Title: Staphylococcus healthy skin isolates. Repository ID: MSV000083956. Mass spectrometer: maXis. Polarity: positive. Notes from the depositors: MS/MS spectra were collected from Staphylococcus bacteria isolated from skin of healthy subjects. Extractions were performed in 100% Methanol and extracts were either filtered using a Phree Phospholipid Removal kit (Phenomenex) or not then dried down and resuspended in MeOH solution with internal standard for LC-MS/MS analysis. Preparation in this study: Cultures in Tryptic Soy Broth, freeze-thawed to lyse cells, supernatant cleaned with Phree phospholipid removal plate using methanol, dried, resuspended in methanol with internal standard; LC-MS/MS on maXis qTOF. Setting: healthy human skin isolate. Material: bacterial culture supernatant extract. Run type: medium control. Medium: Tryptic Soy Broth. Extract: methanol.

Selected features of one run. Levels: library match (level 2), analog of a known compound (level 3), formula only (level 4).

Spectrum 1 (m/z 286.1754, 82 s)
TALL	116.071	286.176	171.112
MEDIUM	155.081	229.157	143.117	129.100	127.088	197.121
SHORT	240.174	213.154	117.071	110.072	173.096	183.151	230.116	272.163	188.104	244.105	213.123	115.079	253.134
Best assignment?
Ion C13H24N3O4+, likely [M+H]+ of C13H23N3O4; structure open. Class: Carboxylic acids and derivatives.
Structure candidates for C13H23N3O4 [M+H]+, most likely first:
  Gly-Ile-Pro, CCC(C)C(NC(=O)CN)C(=O)N1CCCC1C(=O)O 0.14
  Gly-Leu-Pro, CC(C)CC(NC(=O)CN)C(=O)N1CCCC1C(=O)O 0.11
  CC(C)CC(N)C(=O)NCC(=O)N1CCCC1C(=O)O 0.11
  Ile-Gly-Pro, CCC(C)C(N)C(=O)NCC(=O)N1CCCC1C(=O)O 0.09
  Ala-Val-Pro, CC(N)C(=O)NC(C(=O)N1CCCC1C(=O)O)C(C)C 0.04
  none of these 0.51
Annotated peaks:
  110.072 = C5H8N3+
  116.071 = C5H10NO2+
  127.088 = C6H11N2O+
  129.100 = C6H13N2O+
  143.117 = C7H15N2O+
  155.081 = C7H11N2O2+
  171.112 = C8H15N2O2+
  173.096 = C12H13O+
  183.151 = C10H19N2O+
  188.104 = C7H14N3O3+
  230.116 = C9H16N3O4+
  272.163 = C12H22N3O4+
  286.176 = C13H24N3O4+ (precursor)

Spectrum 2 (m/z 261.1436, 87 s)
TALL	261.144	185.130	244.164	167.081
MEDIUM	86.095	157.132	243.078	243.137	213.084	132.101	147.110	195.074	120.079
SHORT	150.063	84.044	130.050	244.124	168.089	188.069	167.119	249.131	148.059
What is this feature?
Ion C11H21N2O5+, likely [M+H]+ of C11H20N2O5; structure open. Class: Carboxylic acids and derivatives.
Annotated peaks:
  84.044 = C4H6NO+
  86.095 = C5H12N+
  120.079 = C8H10N+
  130.050 = C5H8NO3+
  132.101 = C6H14NO2+
  148.059 = C5H10NO4+
  157.132 = C8H17N2O+
  167.081 = C8H11N2O2+
  167.119 = C9H15N2O+
  185.130 = C9H17N2O2+
  261.144 = C11H21N2O5+ (precursor)

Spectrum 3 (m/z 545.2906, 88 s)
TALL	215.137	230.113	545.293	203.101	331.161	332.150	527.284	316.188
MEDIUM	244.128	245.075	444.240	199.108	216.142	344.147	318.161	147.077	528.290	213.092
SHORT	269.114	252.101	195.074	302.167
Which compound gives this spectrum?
Ion C23H41N6O9+, likely [M+H]+ of C23H40N6O9; structure open.
Structure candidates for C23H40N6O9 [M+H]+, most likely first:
  CC(C)C(NC(=O)C1CCCN1C(=O)C(NC(=O)C(CCC(N)=O)NC(=O)C(N)C(C)O)C(C)O)C(=O)O (in silico) 0.11
  CCC(C)C(N)C(=O)NC(C(=O)NC(C(=O)NC(CC(N)=O)C(=O)N1CCCC1C(=O)O)C(C)O)C(C)O 0.09
  none of these 0.80
Annotated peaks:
  147.077 = C5H11N2O3+
  199.108 = C9H15N2O3+
  230.113 = C9H16N3O4+
  252.101 = C16H14NO2+
  302.167 = C8H24N5O7+
  318.161 = C8H24N5O8+
  331.161 = C13H23N4O6+
  344.147 = C14H22N3O7+
  444.240 = C19H34N5O7+
  527.284 = C23H39N6O8+
  545.293 = C23H41N6O9+ (precursor)

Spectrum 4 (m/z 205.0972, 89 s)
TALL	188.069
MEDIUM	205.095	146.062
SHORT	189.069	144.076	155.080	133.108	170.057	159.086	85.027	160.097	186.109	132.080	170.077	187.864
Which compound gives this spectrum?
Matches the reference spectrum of Tryptophan. Formula C11H12N2O2, ion [M+H]+, structure NC(Cc1c[nH]c2ccccc12)C(=O)O. The spectrum does not separate it from O=C(O)CNCc1c[nH]c2ccccc12. Compound class: Organoheterocyclic compounds / Indoles and derivatives.
Annotated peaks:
  132.080 = C9H10N+
  146.062 = C9H8NO+
  188.069 = C11H10NO2+
  205.095 = C11H13N2O2+ (precursor)

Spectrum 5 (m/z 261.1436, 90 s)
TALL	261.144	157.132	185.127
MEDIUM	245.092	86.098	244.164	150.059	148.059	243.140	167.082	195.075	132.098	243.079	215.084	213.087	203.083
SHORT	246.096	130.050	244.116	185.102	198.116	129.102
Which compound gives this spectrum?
Ion C11H21N2O5+, likely [M+H]+ of C11H20N2O5; structure open. Class: Carboxylic acids and derivatives.
Annotated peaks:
  86.098 = C5H12N+
  129.102 = C6H13N2O+
  130.050 = C5H8NO3+
  148.059 = C5H10NO4+
  157.132 = C8H17N2O+
  167.082 = C8H11N2O2+
  185.127 = C9H17N2O2+
  195.075 = C9H11N2O3+
  213.087 = C9H13N2O4+
  244.116 = C11H18NO5+
  261.144 = C11H21N2O5+ (precursor)

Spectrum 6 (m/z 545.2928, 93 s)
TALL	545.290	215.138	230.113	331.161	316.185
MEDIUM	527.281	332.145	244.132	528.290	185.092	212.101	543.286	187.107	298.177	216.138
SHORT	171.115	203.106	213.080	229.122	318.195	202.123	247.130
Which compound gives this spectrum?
Ion C23H41N6O9+, likely [M+H]+ of C23H40N6O9; structure open. Class: Carboxylic acids and derivatives.
Structure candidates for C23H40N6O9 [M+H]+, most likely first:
  CC(C)C(NC(=O)C1CCCN1C(=O)C(NC(=O)C(CCC(N)=O)NC(=O)C(N)C(C)O)C(C)O)C(=O)O (in silico) 0.19
  none of these 0.81
Annotated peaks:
  171.115 = C13H15+
  185.092 = C8H13N2O3+
  187.107 = C8H15N2O3+
  202.123 = C13H16NO+
  212.101 = C9H14N3O3+
  215.138 = C10H19N2O3+
  216.138 = C14H18NO+
  230.113 = C9H16N3O4+
  244.132 = C15H18NO2+
  332.145 = C13H22N3O7+
  527.281 = C23H39N6O8+
  545.290 = C23H41N6O9+ (precursor)

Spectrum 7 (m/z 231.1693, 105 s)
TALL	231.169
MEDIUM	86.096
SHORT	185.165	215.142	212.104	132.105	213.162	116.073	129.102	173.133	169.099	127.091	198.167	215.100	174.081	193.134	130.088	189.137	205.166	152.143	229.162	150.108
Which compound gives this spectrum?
Ion C11H23N2O3+, likely [M+H]+ of C11H22N2O3; structure open. Class: Carboxylic acids and derivatives.
Structure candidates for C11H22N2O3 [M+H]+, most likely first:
  CCCCNCC(=O)NC(C(=O)O)C(C)C 0.30
  Leucylvaline, CC(C)CC(N)C(=O)NC(C(=O)O)C(C)C 0.12
  H-Ile-Val-OH, CCC(C)C(N)C(=O)NC(C(=O)O)C(C)C 0.07
  Valylleucine, CC(C)CC(NC(=O)C(N)C(C)C)C(=O)O 0.04
  none of these 0.47
Annotated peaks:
  86.096 = C5H12N+
  129.102 = C6H13N2O+
  185.165 = C10H21N2O+
  213.162 = C11H21N2O2+
  231.169 = C11H23N2O3+ (precursor)

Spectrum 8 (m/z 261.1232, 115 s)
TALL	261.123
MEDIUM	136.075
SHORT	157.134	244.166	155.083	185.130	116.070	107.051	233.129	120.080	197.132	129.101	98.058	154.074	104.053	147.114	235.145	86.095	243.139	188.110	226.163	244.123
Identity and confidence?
[M+H]+ of C14H16N2O3: cyclo(tyrosyl-prolyl), O=C1NC(Cc2ccc(O)cc2)C(=O)N2CCCC12, or an isomer much like it.
Structure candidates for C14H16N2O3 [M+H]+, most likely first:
  cyclo(tyrosyl-prolyl), O=C1NC(Cc2ccc(O)cc2)C(=O)N2CCCC12 0.46
  O=C1NC2CCCN(C2=O)C1Cc1ccc(O)cc1 0.05
  none of these 0.49
Annotated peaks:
  86.095 = C5H12N+
  98.058 = C5H8NO+
  107.051 = C7H7O+
  116.070 = C5H10NO2+
  120.080 = C8H10N+
  129.101 = C6H13N2O+
  136.075 = C8H10NO+
  155.083 = C7H11N2O2+
  233.129 = C13H17N2O2+
  261.123 = C14H17N2O3+ (precursor)

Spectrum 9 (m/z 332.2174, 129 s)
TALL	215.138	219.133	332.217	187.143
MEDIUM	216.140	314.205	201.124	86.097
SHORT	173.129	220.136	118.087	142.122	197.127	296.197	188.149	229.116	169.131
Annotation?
Ion C15H30N3O5+, likely [M+H]+ of C15H29N3O5; structure open. Class: Polypeptides.
Structure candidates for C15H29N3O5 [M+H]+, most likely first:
  Leu-Thr-Val, CC(C)CC(N)C(=O)NC(C(=O)NC(C(=O)O)C(C)C)C(C)O 0.18
  Ile-Thr-Val, CCC(C)C(N)C(=O)NC(C(=O)NC(C(=O)O)C(C)C)C(C)O 0.09
  none of these 0.73
Annotated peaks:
  86.097 = C5H12N+
  118.087 = C5H12NO2+
  142.122 = C8H16NO+
  173.129 = C8H17N2O2+
  187.143 = C9H19N2O2+
  197.127 = C10H17N2O2+
  201.124 = C9H17N2O3+
  215.138 = C10H19N2O3+
  219.133 = C9H19N2O4+
  314.205 = C15H28N3O4+
  332.217 = C15H30N3O5+ (precursor)

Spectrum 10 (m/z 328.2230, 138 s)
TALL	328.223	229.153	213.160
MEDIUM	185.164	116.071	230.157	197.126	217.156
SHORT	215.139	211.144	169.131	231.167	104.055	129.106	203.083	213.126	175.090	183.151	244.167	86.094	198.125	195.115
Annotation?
Ion C16H30N3O4+, likely [M+H]+ of C16H29N3O4; structure open. Class: Carboxylic acids and derivatives.
Structure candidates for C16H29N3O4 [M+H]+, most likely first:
  Val-Leu-Pro, CC(C)CC(NC(=O)C(N)C(C)C)C(=O)N1CCCC1C(=O)O 0.30
  Val-Ile-Pro, CCC(C)C(NC(=O)C(N)C(C)C)C(=O)N1CCCC1C(=O)O 0.11
  Diprotin B, CC(C)CC(NC(=O)C1CCCN1C(=O)C(N)C(C)C)C(=O)O 0.06
  Leu-Val-Pro, CC(C)CC(N)C(=O)NC(C(=O)N1CCCC1C(=O)O)C(C)C 0.03
  CCC(C)C(NC(=O)C1CCCN1C(=O)C(N)C(C)C)C(=O)O 0.03
  none of these 0.47
Annotated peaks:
  116.071 = C5H10NO2+
  185.164 = C10H21N2O+
  197.126 = C10H17N2O2+
  211.144 = C11H19N2O2+
  213.126 = C15H17O+
  213.160 = C11H21N2O2+
  215.139 = C10H19N2O3+
  229.153 = C11H21N2O3+
  328.223 = C16H30N3O4+ (precursor)

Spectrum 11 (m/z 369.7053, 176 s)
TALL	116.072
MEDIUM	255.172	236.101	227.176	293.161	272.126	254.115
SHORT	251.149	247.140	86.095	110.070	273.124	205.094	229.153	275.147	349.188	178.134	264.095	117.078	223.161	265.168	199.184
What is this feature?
No annotation.

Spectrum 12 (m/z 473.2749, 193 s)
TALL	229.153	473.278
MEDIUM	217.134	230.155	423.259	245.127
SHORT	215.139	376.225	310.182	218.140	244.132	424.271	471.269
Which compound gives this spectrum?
Ion C25H37N4O5+, likely [M+H]+ of C25H36N4O5; structure open. Class: Polypeptides.
Structure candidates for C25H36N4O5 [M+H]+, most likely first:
  CCC(C)C(NC(=O)C1CCCN1C(=O)C(Cc1ccccc1)NC(=O)C1CCCN1)C(=O)O (in silico) 0.19
  CC(C)CC(NC(=O)C1CCCN1C(=O)C(Cc1ccccc1)NC(=O)C1CCCN1)C(=O)O (in silico) 0.03
  none of these 0.78
Annotated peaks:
  215.139 = C10H19N2O3+
  217.134 = C13H17N2O+
  229.153 = C11H21N2O3+
  423.259 = C21H35N4O5+
  473.278 = C25H37N4O5+ (precursor)

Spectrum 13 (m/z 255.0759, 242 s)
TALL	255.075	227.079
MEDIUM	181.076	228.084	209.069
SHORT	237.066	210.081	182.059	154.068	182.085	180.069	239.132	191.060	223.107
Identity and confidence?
The ion is C14H11N2O3+.
Annotated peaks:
  181.076 = C12H9N2+
  182.059 = C12H8NO+
  209.069 = C13H9N2O+
  227.079 = C13H11N2O2+
  237.066 = C14H9N2O2+
  255.075 = C14H11N2O3+ (precursor)

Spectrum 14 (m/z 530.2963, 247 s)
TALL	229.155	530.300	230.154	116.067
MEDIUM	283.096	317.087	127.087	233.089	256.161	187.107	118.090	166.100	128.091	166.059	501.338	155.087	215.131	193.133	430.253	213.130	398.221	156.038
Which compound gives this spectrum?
Unassigned.

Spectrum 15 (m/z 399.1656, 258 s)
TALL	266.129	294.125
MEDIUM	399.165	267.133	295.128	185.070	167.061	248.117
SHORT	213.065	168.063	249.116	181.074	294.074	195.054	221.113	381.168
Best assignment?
Ion C20H23N4O5+, likely [M+H]+ of C20H22N4O5; structure open.
Structure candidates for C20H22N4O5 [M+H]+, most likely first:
  CC(C)C(NC(=O)c1cc2c(cn1)[nH]c1ccccc12)C(=O)NC(CO)C(=O)O (in silico) 0.22
  none of these 0.78
Annotated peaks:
  167.061 = C11H7N2+
  185.070 = C11H9N2O+
  248.117 = C16H14N3+
  266.129 = C16H16N3O+
  294.125 = C17H16N3O2+
  399.165 = C20H23N4O5+ (precursor)

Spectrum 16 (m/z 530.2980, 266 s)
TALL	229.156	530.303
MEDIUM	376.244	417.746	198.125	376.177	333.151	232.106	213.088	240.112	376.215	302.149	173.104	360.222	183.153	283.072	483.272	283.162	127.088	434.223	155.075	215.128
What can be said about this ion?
Unassigned.

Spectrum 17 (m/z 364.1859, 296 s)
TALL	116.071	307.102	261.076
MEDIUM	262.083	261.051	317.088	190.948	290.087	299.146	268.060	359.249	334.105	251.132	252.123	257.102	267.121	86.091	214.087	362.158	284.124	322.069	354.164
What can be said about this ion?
No confident match or formula.

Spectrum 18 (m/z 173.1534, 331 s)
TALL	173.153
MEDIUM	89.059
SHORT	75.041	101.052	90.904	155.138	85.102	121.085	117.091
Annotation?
Ion C10H21O2+, likely [M+H]+ of C10H20O2; structure open.
Structure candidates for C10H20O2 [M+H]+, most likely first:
  Capric acid, CCCCCCCCCC(=O)O 0.47
  none of these 0.53
Annotated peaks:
  85.102 = C6H13+
  117.091 = C6H13O2+
  173.153 = C10H21O2+ (precursor)

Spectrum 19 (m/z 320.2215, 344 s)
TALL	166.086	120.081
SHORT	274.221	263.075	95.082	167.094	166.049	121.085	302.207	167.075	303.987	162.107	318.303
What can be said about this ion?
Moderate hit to Phe-C10:0, CCCCCCCCCC(=O)NC(Cc1ccccc1)C(=O)O; C19H29NO3 as [M+H]+. The formula is firmer than the structure.
Annotated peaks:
  120.081 = C8H10N+
  166.086 = C9H12NO2+

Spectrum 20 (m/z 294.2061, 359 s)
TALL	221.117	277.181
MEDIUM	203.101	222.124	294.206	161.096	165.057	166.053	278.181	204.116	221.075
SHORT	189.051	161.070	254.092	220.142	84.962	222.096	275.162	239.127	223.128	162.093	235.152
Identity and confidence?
The ion is C17H28NO3+.
Annotated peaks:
  161.096 = C11H13O+
  162.093 = C10H12NO+
  221.117 = C13H17O3+
  277.181 = C17H25O3+
  294.206 = C17H28NO3+ (precursor)

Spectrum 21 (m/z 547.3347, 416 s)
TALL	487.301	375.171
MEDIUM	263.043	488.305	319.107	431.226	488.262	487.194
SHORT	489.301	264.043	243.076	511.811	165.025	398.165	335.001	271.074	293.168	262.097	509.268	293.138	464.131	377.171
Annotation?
No annotation.

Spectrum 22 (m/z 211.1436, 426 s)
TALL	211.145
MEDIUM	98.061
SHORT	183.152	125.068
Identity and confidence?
Ion C11H19N2O2+, likely [M+H]+ of C11H18N2O2; structure open.
Structure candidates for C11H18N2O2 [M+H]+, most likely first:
  Cyclo(proline-leucine), CC(C)CC1NC(=O)C2CCCN2C1=O 0.27
  none of these 0.73
Annotated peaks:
  98.061 = C5H8NO+
  211.145 = C11H19N2O2+ (precursor)

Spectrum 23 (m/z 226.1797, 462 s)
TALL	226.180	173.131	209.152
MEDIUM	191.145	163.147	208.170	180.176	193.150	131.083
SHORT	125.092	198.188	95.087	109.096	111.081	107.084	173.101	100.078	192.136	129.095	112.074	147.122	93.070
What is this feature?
The ion is C13H24NO2+.
Annotated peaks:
  93.070 = C7H9+
  95.087 = C7H11+
  107.084 = C8H11+
  111.081 = C7H11O+
  112.074 = C6H10NO+
  163.147 = C12H19+
  173.131 = C13H17+
  180.176 = C12H22N+
  191.145 = C13H19O+
  208.170 = C13H22NO+
  209.152 = C13H21O2+
  226.180 = C13H24NO2+ (precursor)

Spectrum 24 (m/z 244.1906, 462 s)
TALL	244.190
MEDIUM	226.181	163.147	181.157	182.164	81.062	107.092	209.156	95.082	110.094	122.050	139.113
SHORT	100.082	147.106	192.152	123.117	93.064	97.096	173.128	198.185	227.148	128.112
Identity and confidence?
The ion is C13H26NO3+.
Annotated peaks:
  123.117 = C9H15+
  139.113 = C9H15O+
  163.147 = C12H19+
  181.157 = C12H21O+
  198.185 = C12H24NO+
  226.181 = C13H24NO2+
  244.190 = C13H26NO3+ (precursor)

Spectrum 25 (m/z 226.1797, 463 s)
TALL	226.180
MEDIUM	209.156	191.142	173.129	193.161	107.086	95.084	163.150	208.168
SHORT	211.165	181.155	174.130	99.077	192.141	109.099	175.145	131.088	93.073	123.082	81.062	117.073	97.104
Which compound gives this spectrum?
The ion is C13H24NO2+.
Annotated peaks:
  95.084 = C7H11+
  107.086 = C8H11+
  109.099 = C8H13+
  123.082 = C8H11O+
  163.150 = C12H19+
  191.142 = C13H19O+
  208.168 = C13H22NO+
  209.156 = C13H21O2+
  226.180 = C13H24NO2+ (precursor)
